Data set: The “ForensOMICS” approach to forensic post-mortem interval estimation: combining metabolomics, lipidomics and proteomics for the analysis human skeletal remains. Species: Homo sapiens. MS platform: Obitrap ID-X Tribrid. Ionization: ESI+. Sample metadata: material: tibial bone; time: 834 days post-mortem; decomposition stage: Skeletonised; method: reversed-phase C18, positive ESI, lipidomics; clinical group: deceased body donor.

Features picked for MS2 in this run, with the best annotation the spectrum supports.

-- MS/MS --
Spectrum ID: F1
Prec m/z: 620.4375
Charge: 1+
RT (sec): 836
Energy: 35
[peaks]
87.0438[1787] C4H7O2+, 89.0599[3730] C4H9O2+, 131.9067[1613],
133.0860[5674], 177.1129[2213] C8H17O4+, 227.2010[2025] C14H27O2+,
233.1901[3342] C16H25O+, 239.1494[1735] C10H23O6+, 257.8882[1965],
265.7652[1508], 277.2162[2219] C18H29O2+, 451.4074[1793],
502.4042[2148], 603.4126[5049], 620.4388[10000] C32H62NO10+ precursor
-> C32H62NO10+; most likely C32H58O10 as [M+NH4]+. No structure assigned. Estimated probability 0.93.
Ranked candidates for C32H58O10 [M+NH4]+: Igepal CA, CC(C)(C)CC(C)(C)c1ccc(OCCOCCOCCOCCOCCOCCOCCOCCOCCO)cc1: 29% | CCCCCCCCc1ccc(OCCOCCOCCOCCOCCOCCOCCOCCOCCO)cc1: 17% | CCCCCCCCc1ccccc1OCCOCCOCCOCCOCCOCCOCCOCCOCCO: 3% | not listed: 51%

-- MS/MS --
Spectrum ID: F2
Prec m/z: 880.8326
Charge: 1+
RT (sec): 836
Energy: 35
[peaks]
95.0853[773] C7H11+, 97.1009[422] C7H13+, 109.1010[545] C8H13+,
123.1166[313], 579.5348[4800] C37H71O4+, 580.5383[10000],
607.5665[2277] C39H75O4+, 608.5698[6147]
-> Lipid: TG 52:0 (C55H106O6, [M+NH4]+).

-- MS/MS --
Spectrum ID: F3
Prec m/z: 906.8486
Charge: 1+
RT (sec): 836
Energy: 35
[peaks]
95.0853[710] C7H11+, 109.1009[429] C8H13+, 577.5195[508] C37H69O4+,
605.5507[10000] C39H73O4+, 607.5663[5386] C39H75O4+, 633.5823[778] C41H77O4+,
635.5986[520] C41H79O4+
-> triacylglycerol; TG 54:1; C57H108O6; [M+NH4]+.

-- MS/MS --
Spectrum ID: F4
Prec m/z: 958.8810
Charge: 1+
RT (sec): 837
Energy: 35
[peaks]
99.0711[1608], 116.9345[2229], 212.8022[2771],
432.6796[3125], 601.5199[7822] C39H69O4+, 659.5972[9053] C43H79O4+,
661.6133[10000] C43H81O4+
-> C61H116NO6+; most likely C61H112O6 as [M+NH4]+. No structure assigned. Estimated probability 0.98.

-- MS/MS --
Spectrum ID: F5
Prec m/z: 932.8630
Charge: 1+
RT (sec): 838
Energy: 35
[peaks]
97.1013[1035] C7H13+, 98.8739[926], 104.0729[935],
104.8776[1067], 104.9946[838], 177.1116[1791],
265.2517[1498] C18H33O+, 285.1024[1431], 371.4295[1399],
371.4567[1573], 471.3059[1426], 575.5074[2695],
603.5359[3201] C39H71O4+, 605.5508[2281] C39H73O4+, 619.3236[1564],
631.5667[2642] C41H75O4+, 633.5815[10000] C41H77O4+, 635.5975[3984] C41H79O4+,
661.6130[4355] C43H81O4+, 895.7035[1650]
-> [M+NH4]+ of TG 56:2, C59H110O6 (rule-based lipid annotation).

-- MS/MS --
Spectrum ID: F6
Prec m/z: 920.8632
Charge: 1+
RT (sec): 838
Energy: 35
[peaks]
95.0855[2029] C7H11+, 97.1011[817] C7H13+, 98.0790[536],
100.0281[632], 105.9032[544], 109.1011[1003] C8H13+,
115.8363[633], 125.8777[767], 133.0859[3020],
177.1121[1908], 275.2823[939], 295.1528[955] C16H23O5+,
383.0790[1057], 503.9465[1249], 562.8292[1099],
591.5343[3000] C38H71O4+, 593.5514[3457] C38H73O4+, 605.5516[10000] C39H73O4+,
619.5665[8457] C40H75O4+, 621.5816[9082] C40H77O4+, 633.5812[3801] C41H77O4+,
637.2913[1094], 647.6003[1378], 903.6633[1594]
-> C58H114NO6+; most likely C58H110O6 as [M+NH4]+. No structure assigned. Likely class: Glycerolipids. Estimated probability 0.97.

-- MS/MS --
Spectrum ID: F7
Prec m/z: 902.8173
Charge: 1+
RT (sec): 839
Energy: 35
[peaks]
95.0855[786] C7H11+, 108.0453[924] C6H6NO+, 133.0858[1962],
163.9110[1255], 177.1123[1853], 244.1341[1709],
603.5355[10000] C39H71O4+, 650.8566[1689], 860.8510[1763]
-> Level 3: TG 54:3 | C57H104O6 | [M+NH4]+. Sum composition; the individual chains are not resolved.

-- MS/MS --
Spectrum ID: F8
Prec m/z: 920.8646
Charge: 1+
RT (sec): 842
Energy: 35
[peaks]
95.0855[2705] C7H11+, 97.1013[850] C7H13+, 111.1168[978] C8H15+,
117.0912[1014] C6H13O2+, 123.1169[1409] C9H15+, 133.0858[4614],
177.1120[1906], 213.9349[1163], 261.7174[1113],
330.7156[1316], 605.5507[7759] C39H73O4+, 619.5658[10000] C40H75O4+,
621.5814[7422] C40H77O4+, 633.5828[1315] C41H77O4+, 647.5991[3799] C42H79O4+,
649.6125[2832] C42H81O4+, 914.1904[1337]
-> C58H114NO6+; most likely C58H110O6 as [M+NH4]+. No structure assigned. Likely class: Glycerolipids. Estimated probability 0.94.

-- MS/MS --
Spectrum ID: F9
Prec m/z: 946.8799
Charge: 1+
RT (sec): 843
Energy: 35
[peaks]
97.1011[1174] C7H13+, 109.1011[1545] C8H13+, 111.1170[836] C8H15+,
133.0858[1428], 148.8608[966], 166.8218[1041],
273.7196[1418], 396.4461[1351], 477.5735[1195],
577.5209[2905] C37H69O4+, 591.5363[1472] C38H71O4+, 603.5363[2489] C39H71O4+,
605.5494[1553] C39H73O4+, 647.5978[10000] C42H79O4+, 675.6273[1971] C44H83O4+,
689.6488[1478], 714.5232[1348], 759.5212[1549],
840.9545[1451]
-> Level 3: TG 57:2 | C60H112O6 | [M+NH4]+. Sum composition; the individual chains are not resolved.

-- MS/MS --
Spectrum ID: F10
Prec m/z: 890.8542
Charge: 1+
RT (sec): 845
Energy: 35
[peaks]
92.0052[470], 95.0849[593] C7H11+, 106.9101[583],
228.1049[1187], 248.8089[964], 345.1987[1129],
369.3344[1242], 563.5415[2390] C37H71O3+, 591.5713[10000] C39H75O3+,
617.5888[1262], 634.5764[1009] C40H76NO4+, 684.5995[1084],
689.6697[897]
-> Ion formula probably C57H112NO5+.

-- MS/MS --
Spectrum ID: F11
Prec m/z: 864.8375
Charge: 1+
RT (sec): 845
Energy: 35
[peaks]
97.1010[1002] C7H13+, 123.9548[1014], 133.0858[4546],
150.9734[1107], 167.9455[1184], 183.9146[1577],
224.0822[1603], 271.9039[1414], 317.3015[1676],
563.5386[2178] C37H71O3+, 565.5570[6343] C37H73O3+, 578.1375[1733],
591.5709[10000] C39H75O3+, 633.9496[1627]
-> Ion formula probably C55H110NO5+.

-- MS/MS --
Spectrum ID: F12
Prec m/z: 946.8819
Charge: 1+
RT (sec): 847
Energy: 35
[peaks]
100.8779[2456], 106.0277[2169] C6H4NO+, 109.1008[3303] C8H13+,
153.0389[2485] C4H9O6+, 164.8737[2732], 243.2817[3347],
340.7802[3352], 442.0954[3713], 490.7306[3831],
496.3896[3906] C33H52O3+•, 543.9225[3616], 575.5011[4590] C37H67O4+,
647.5977[10000] C42H79O4+, 675.6289[5107] C44H83O4+, 689.1143[4651],
793.0099[3750], 881.3270[3569]
-> Level 3: TG 57:2 | C60H112O6 | [M+NH4]+.

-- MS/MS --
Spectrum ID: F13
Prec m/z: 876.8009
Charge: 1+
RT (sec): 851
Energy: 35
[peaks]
95.0856[853] C7H11+, 103.9742[574], 111.1167[887] C8H15+,
133.0858[3342], 504.9263[1068], 577.5194[10000] C37H69O4+,
603.5342[4587] C39H71O4+, 616.3739[989], 668.2932[1121],
859.6359[1539]
-> C55H106NO6+; most likely C55H102O6 as [M+NH4]+. No structure assigned. Estimated probability 0.95.

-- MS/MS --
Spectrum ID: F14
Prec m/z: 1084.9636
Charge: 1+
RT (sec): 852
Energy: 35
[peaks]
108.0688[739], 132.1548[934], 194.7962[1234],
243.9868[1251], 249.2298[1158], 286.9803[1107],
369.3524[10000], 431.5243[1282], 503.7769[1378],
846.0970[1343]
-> No confident match or formula.

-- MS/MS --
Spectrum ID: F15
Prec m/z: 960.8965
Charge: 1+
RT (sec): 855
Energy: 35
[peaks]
109.1011[550] C8H13+, 121.1009[304], 135.1168[478] C10H15+,
390.7438[313], 577.5192[1636] C37H69O4+, 603.5351[3669] C39H71O4+,
605.5515[891] C39H73O4+, 631.5670[637] C41H75O4+, 633.5832[505] C41H77O4+,
659.5986[790] C43H79O4+, 661.6132[10000] C43H81O4+, 687.6293[1880] C45H83O4+,
689.6478[575], 822.4216[312], 921.8738[308]
-> Lipid: TG 58:2 (C61H114O6, [M+NH4]+). Sum composition; the individual chains are not resolved.

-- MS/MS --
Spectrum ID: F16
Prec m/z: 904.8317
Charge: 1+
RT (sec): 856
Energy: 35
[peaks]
94.1074[1226], 117.0911[1868] C6H13O2+, 118.9189[1481],
133.0859[7200], 138.9631[2234], 175.0618[2369] C10H9NO2+•,
177.1120[4306], 184.9329[2335], 221.1383[2739],
341.3424[4169] C22H45O2+, 383.3479[2428], 384.4469[2100],
565.5480[2756], 603.5320[5781], 604.5389[3105],
605.5502[10000] C39H73O4+, 887.6653[4917]
-> The ion is C57H110NO6+. Estimated probability 0.92.

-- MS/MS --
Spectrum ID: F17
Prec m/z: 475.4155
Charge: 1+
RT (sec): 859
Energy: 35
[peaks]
107.0490[10000] C7H7O+, 148.9987[2627], 149.0597[6694] C9H9O2+,
163.1113[2922] C11H15O+, 242.1540[2717], 284.2265[2817],
427.7803[2886]
-> C31H55O3+; most likely C31H54O3 as [M+H]+. No structure assigned. Estimated probability 0.93.
Ranked candidates for C31H54O3 [M+H]+: octadecyl 3-(3-tert-butyl-4-hydroxyphenyl)propanoate, CCCCCCCCCCCCCCCCCCOC(=O)CCc1ccc(O)c(C(C)(C)C)c1: 48% | not listed: 52%

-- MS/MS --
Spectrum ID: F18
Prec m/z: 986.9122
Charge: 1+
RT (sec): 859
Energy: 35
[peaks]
117.8395[894], 152.9049[925], 233.1306[1183],
251.2368[1401] C17H31O+, 271.1134[1274], 421.3432[1315],
431.0867[1490], 458.1909[1448], 601.5197[7690] C39H69O4+,
625.4752[1580], 687.6301[10000] C45H83O4+, 689.6444[5957] C45H85O4+
-> [M+NH4]+ of TG 60:3, C63H116O6 (rule-based lipid annotation). Sum composition; the individual chains are not resolved.
